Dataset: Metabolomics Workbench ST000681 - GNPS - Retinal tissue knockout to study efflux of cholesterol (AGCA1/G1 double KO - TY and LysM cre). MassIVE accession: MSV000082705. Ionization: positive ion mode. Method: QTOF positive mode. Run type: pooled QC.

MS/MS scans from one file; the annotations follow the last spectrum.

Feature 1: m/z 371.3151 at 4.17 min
55.0571 4
57.0722 9
59.0618 26
71.0873 10
83.0501 3
101.0600 10 C5H9O2+
111.0448 21 C6H7O2+
129.0542 100 C6H9O3+
147.0644 86 C6H11O4+
241.1793 30 C14H25O3+
259.1904 46 C14H27O4+
312.3278 2
354.3427 3
371.3165 90 C22H43O4+ (precursor)
Feature 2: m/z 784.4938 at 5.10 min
184.0735 59 C5H15NO4P+
301.1412 8
383.3302 6 C27H43O+
433.3283 10 C27H45O4+
629.4195 5
643.4719 23 C43H63O4+
675.4398 11 C39H64O7P+
675.4727 8 C40H68O6P+
675.5465 100
677.3259 6
677.3679 5
677.5071 30 C44H70O3P+
677.5573 11
784.4973 44 C45H71NO8P+ (precursor)

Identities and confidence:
1 (371.3151): [M+H]+ of C22H42O4. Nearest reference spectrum Di(2-ethylhexyl) adipate, CCCCC(CC)COC(=O)CCCCC(=O)OCC(CC)CCCC; the fit is partial, so an isomer is as likely.
2 (784.4938): Level 4: C45H71NO8P+.
